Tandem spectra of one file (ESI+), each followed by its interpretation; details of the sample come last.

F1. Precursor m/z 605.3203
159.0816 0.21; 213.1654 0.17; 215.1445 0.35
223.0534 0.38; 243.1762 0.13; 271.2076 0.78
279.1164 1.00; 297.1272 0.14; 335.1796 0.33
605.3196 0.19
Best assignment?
[M+H]+ of C33H50O6P2. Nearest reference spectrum Bis (2,4-di-tert-butylphenyl) pentaerythritol diphosphite, CC(C)(C)c1ccc(OP2OCC3(CO2)COP(Oc2ccc(C(C)(C)C)cc2C(C)(C)C)OC3)c(C(C)(C)C)c1; the fit is partial, so an isomer is as likely. Eluted at 40.5 min.
Peak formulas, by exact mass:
  605.3196 precursor
  335.1796 C19H28O3P+
  279.1164 C15H20O3P+
  271.2076 C19H27O+
  243.1762 C17H23O+
  223.0534 C11H12O3P+
  215.1445 C15H19O+
  213.1654 C16H21+
  159.0816 C11H11O+

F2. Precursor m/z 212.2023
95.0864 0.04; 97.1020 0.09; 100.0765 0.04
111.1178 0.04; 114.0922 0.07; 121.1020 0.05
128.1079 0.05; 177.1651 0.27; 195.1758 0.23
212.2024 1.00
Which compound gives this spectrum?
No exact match. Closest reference: delta-Tridecalactone, CCCCCCCCC1CCCC(=O)O1 ([M+H]+ 213.1849), shifted by -0.9840 (+HN -O). That gives C13H25NO ([M+H]+). Most simply O replaced by NH (such as acid to amide), position undetermined. Treat the relationship as a lead only. Eluted at 31.8 min.
Peak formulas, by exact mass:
  212.2024 precursor
  195.1758 C13H23O+ loss of NH3
  177.1651 C13H21+ loss of H2O + NH3
  128.1079 C7H14NO+ loss of C6H12
  114.0922 C6H12NO+ loss of C7H14
  111.1178 C8H15+
  100.0765 C5H10NO+
  97.1020 C7H13+
  95.0864 C7H11+

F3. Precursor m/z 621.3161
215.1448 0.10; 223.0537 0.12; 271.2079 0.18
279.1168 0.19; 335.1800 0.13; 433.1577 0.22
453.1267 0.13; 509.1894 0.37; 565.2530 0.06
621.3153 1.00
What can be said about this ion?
Likely formula C33H50O7P2 ([M+H]+, ion C33H51O7P2+). Eluted at 24.8 min.
Peak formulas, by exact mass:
  621.3153 precursor
  565.2530 C29H43O7P2+ loss of C4H8
  509.1894 C25H35O7P2+
  453.1267 C21H27O7P2+
  433.1577 C19H31O7P2+
  335.1800 C19H28O3P+
  279.1168 C15H20O3P+
  271.2079 C19H27O+
  223.0537 C11H12O3P+
  215.1448 C15H19O+
Possible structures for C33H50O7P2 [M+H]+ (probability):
  CC(C)(C)c1ccc(OP2OCC3(CO2)COP(=O)(Oc2ccc(C(C)(C)C)cc2C(C)(C)C)OC3)c(C(C)(C)C)c1 30%
  CC(C)(C)c1ccc(OP2(=O)OCC3(CO2)COP(=O)(c2ccc(C(C)(C)C)cc2C(C)(C)C)OC3)c(C(C)(C)C)c1 (in silico) 4%
  other 66%

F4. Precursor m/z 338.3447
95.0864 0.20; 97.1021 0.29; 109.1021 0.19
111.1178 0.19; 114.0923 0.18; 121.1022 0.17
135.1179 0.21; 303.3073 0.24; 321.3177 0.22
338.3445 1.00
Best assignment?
Lipid FA 22:1 amide (C22H43NO, [M+H]+); chains and positions are not fixed. Eluted at 46.7 min.
Peak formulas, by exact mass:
  338.3445 precursor
  321.3177 C22H41O+ loss of NH3
  303.3073 C22H39+ loss of H2O + NH3
  135.1179 C10H15+
  121.1022 C9H13+
  114.0923 C6H12NO+
  111.1178 C8H15+
  109.1021 C8H13+
  97.1021 C7H13+
  95.0864 C7H11+

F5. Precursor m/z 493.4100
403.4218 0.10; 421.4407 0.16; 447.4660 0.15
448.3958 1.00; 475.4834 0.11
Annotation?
Not annotated. Eluted at 55.8 min.

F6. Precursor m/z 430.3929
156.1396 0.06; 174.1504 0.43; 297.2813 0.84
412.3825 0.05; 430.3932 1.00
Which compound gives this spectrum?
Likely formula C25H51NO4 ([M+H]+, ion C25H52NO4+). Eluted at 46.2 min.
Peak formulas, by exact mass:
  430.3932 precursor
  412.3825 C25H50NO3+ loss of H2O
  297.2813 C19H37O2+
  174.1504 C9H20NO2+
  156.1396 C9H18NO+
Possible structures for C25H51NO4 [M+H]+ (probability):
  CCCCCCCCCCCCCCCC(=O)OC(C)CN(CC(C)O)CC(C)O (in silico) 17%
  other 83%

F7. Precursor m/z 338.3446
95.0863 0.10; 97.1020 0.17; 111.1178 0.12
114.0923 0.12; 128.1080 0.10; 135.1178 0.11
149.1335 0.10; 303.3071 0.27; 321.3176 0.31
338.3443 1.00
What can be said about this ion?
Likely formula C22H43NO ([M+H]+, ion C22H44NO+). Likely class: Fatty Acyls. Eluted at 43.9 min.
Peak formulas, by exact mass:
  338.3443 precursor
  321.3176 C22H41O+ loss of NH3
  303.3071 C22H39+ loss of H2O + NH3
  149.1335 C11H17+
  135.1178 C10H15+
  128.1080 C7H14NO+
  114.0923 C6H12NO+
  111.1178 C8H15+
  97.1020 C7H13+
  95.0863 C7H11+

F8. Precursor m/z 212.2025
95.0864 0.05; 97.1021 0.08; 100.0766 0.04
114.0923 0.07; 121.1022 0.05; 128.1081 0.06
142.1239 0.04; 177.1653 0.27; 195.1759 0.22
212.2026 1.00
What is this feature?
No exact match. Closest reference: delta-Tridecalactone, CCCCCCCCC1CCCC(=O)O1 ([M+H]+ 213.1849), shifted by -0.9840 (+HN -O). Ion C13H26NO+, neutral C13H25NO. Probably O replaced by NH (such as acid to amide); the site is not known. The scaffold is a hypothesis. Eluted at 30.8 min.
Peak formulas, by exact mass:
  212.2026 precursor
  195.1759 C13H23O+ loss of NH3
  177.1653 C13H21+ loss of H2O + NH3
  142.1239 C8H16NO+ loss of C5H10
  128.1081 C7H14NO+ loss of C6H12
  114.0923 C6H12NO+ loss of C7H14
  100.0766 C5H10NO+
  97.1021 C7H13+
  95.0864 C7H11+

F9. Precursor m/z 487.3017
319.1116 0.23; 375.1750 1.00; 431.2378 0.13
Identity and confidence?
Likely formula C29H43O4P ([M+H]+, ion C29H44O4P+). Likely class: Organic phosphoric acids and derivatives. Eluted at 18.8 min.
Peak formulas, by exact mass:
  431.2378 C25H36O4P+ loss of C4H8
  375.1750 C21H28O4P+
  319.1116 C17H20O4P+
Possible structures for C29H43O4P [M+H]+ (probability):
  CC(C)(C)c1cc2c(c(C(C)(C)C)c1)OP(=O)(O)Oc1c(cc(C(C)(C)C)cc1C(C)(C)C)C2 53%
  CC(C)(C)c1ccc2c(C(C)(C)C)c1Cc1c(C(C)(C)C)ccc(c1C(C)(C)C)OP(=O)(O)O2 4%
  COP1(=O)Oc2c(cc(C(C)(C)C)cc2C(C)(C)C)-c2cc(C(C)(C)C)cc(C(C)(C)C)c2O1 4%
  CC(C)(C)c1cc2c(c(C(C)(C)C)c1)Cc1c(cc(C(C)(C)C)cc1C(C)(C)C)OP(=O)(O)O2 4%
  other 35%

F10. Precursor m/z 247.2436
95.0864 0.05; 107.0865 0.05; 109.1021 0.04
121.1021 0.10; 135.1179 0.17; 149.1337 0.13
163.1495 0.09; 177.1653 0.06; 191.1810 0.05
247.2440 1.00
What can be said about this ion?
Composition C18H31+; not identified further. Eluted at 31.7 min.
Peak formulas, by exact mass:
  247.2440 precursor
  191.1810 C14H23+ loss of C4H8
  177.1653 C13H21+ loss of C5H10
  163.1495 C12H19+ loss of C6H12
  149.1337 C11H17+ loss of C7H14
  135.1179 C10H15+
  121.1021 C9H13+
  109.1021 C8H13+
  107.0865 C8H11+
  95.0864 C7H11+

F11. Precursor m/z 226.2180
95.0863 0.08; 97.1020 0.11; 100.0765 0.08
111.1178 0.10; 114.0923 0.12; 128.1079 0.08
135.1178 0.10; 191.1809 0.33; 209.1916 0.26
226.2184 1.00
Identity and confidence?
Composition C14H28NO+; not identified further. Likely class: Fatty Acyls. Eluted at 31.8 min.
Peak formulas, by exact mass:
  226.2184 precursor
  209.1916 C14H25O+ loss of NH3
  191.1809 C14H23+ loss of H2O + NH3
  128.1079 C7H14NO+ loss of C7H14
  114.0923 C6H12NO+
  111.1178 C8H15+
  100.0765 C5H10NO+
  97.1020 C7H13+
  95.0863 C7H11+

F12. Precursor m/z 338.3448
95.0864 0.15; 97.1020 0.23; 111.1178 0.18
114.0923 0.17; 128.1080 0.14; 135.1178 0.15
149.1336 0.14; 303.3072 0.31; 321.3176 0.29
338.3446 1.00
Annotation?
Likely formula C22H43NO ([M+H]+, ion C22H44NO+). Likely class: Fatty Acyls. Eluted at 48.8 min.
Peak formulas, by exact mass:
  338.3446 precursor
  321.3176 C22H41O+ loss of NH3
  303.3072 C22H39+ loss of H2O + NH3
  149.1336 C11H17+
  135.1178 C10H15+
  128.1080 C7H14NO+
  114.0923 C6H12NO+
  111.1178 C8H15+
  97.1020 C7H13+
  95.0864 C7H11+

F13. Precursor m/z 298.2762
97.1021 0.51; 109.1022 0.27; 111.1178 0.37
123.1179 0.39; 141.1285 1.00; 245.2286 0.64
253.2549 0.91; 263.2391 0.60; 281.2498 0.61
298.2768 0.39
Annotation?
Composition C18H36NO2+; not identified further. Eluted at 18.1 min.
Peak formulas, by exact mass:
  298.2768 precursor
  281.2498 C18H33O2+ loss of NH3
  263.2391 C18H31O+ loss of H2O + NH3
  253.2549 C17H33O+ loss of CH3NO
  245.2286 C18H29+ loss of 2 H2O + NH3
  141.1285 C9H17O+
  123.1179 C9H15+
  111.1178 C8H15+
  109.1022 C8H13+
  97.1021 C7H13+

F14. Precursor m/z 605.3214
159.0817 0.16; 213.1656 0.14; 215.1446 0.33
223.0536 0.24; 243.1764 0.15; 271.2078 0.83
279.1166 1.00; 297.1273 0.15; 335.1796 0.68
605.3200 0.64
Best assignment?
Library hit: Bis (2,4-di-tert-butylphenyl) pentaerythritol diphosphite; C33H50O6P2; [M+H]+; C(C)(C)(C)c1ccc(OP2OCC3(CO2)COP(Oc2ccc(C(C)(C)C)cc2C(C)(C)C)OC3)c(C(C)(C)C)c1. Eluted at 37.3 min.
Peak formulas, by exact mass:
  605.3200 precursor
  335.1796 C19H28O3P+
  279.1166 C15H20O3P+
  271.2078 C19H27O+
  243.1764 C17H23O+
  223.0536 C11H12O3P+
  215.1446 C15H19O+
  213.1656 C16H21+
  159.0817 C11H11O+

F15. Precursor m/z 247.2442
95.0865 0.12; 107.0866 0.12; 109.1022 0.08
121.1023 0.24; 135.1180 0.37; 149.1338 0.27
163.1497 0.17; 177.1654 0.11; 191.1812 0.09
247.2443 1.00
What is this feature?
Composition C18H31+; not identified further. Eluted at 30.7 min.
Peak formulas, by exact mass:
  247.2443 precursor
  191.1812 C14H23+ loss of C4H8
  177.1654 C13H21+ loss of C5H10
  163.1497 C12H19+ loss of C6H12
  149.1338 C11H17+ loss of C7H14
  135.1180 C10H15+
  121.1023 C9H13+
  109.1022 C8H13+
  107.0866 C8H11+
  95.0865 C7H11+

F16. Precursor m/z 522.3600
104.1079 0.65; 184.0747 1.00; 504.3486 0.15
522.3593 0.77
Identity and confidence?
lysophosphatidylcholine; LPC 18:1; C26H52NO7P; [M+H]+. Eluted at 24.3 min.
Peak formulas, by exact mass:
  522.3593 precursor
  504.3486 C26H51NO6P+ loss of H2O
  184.0747 C5H15NO4P+
  104.1079 C5H14NO+

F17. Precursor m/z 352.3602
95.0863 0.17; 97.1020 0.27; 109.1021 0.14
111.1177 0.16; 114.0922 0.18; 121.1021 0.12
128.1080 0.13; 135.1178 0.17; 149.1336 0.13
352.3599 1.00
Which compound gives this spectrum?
Likely formula C23H45NO ([M+H]+, ion C23H46NO+). Eluted at 52.7 min.
Peak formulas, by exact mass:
  352.3599 precursor
  149.1336 C11H17+
  135.1178 C10H15+
  128.1080 C7H14NO+
  121.1021 C9H13+
  114.0922 C6H12NO+
  111.1177 C8H15+
  109.1021 C8H13+
  97.1020 C7H13+
  95.0863 C7H11+

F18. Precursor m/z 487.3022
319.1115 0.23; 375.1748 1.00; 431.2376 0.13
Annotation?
Likely formula C29H43O4P ([M+H]+, ion C29H44O4P+). Eluted at 17.7 min.
Peak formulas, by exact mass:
  431.2376 C25H36O4P+ loss of C4H8
  375.1748 C21H28O4P+
  319.1115 C17H20O4P+
Possible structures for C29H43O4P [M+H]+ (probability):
  CC(C)(C)c1cc2c(c(C(C)(C)C)c1)OP(=O)(O)Oc1c(cc(C(C)(C)C)cc1C(C)(C)C)C2 53%
  CC(C)(C)c1ccc2c(C(C)(C)C)c1Cc1c(C(C)(C)C)ccc(c1C(C)(C)C)OP(=O)(O)O2 4%
  COP1(=O)Oc2c(cc(C(C)(C)C)cc2C(C)(C)C)-c2cc(C(C)(C)C)cc(C(C)(C)C)c2O1 4%
  CC(C)(C)c1cc2c(c(C(C)(C)C)c1)Cc1c(cc(C(C)(C)C)cc1C(C)(C)C)OP(=O)(O)O2 4%
  other 35%

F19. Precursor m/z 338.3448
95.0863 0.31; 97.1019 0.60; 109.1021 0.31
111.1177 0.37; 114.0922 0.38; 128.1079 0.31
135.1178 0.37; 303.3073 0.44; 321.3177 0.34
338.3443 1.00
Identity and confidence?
Lipid FA 22:1 amide (C22H43NO, [M+H]+); chains and positions are not fixed. Eluted at 89.7 min.
Peak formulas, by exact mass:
  338.3443 precursor
  321.3177 C22H41O+ loss of NH3
  303.3073 C22H39+ loss of H2O + NH3
  135.1178 C10H15+
  128.1079 C7H14NO+
  114.0922 C6H12NO+
  111.1177 C8H15+
  109.1021 C8H13+
  97.1019 C7H13+
  95.0863 C7H11+

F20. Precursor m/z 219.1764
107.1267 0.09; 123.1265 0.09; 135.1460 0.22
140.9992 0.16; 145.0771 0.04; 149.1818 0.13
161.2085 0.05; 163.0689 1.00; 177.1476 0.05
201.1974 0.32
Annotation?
No annotation. Eluted at 23.0 min.

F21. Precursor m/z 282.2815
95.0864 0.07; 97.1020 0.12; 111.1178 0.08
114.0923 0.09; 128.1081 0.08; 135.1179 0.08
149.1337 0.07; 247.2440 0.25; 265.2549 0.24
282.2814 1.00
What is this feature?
Composition C18H36NO+; not identified further. Eluted at 61.9 min.
Peak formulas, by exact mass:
  282.2814 precursor
  265.2549 C18H33O+ loss of NH3
  247.2440 C18H31+ loss of H2O + NH3
  149.1337 C11H17+
  135.1179 C10H15+
  128.1081 C7H14NO+
  114.0923 C6H12NO+
  111.1178 C8H15+
  97.1020 C7H13+
  95.0864 C7H11+

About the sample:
Source: Mus musculus
Mass spectrometer: LTQ Orbitrap Velos
Preparation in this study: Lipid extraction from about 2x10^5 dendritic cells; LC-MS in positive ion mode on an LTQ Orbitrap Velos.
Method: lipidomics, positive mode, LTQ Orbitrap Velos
Material: dendritic cells
Time: 24 h
Treatment: West Nile virus wild type (WNV-NY)
Study: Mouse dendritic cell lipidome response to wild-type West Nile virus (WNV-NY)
Tags: omics, proteomics, West Nile virus
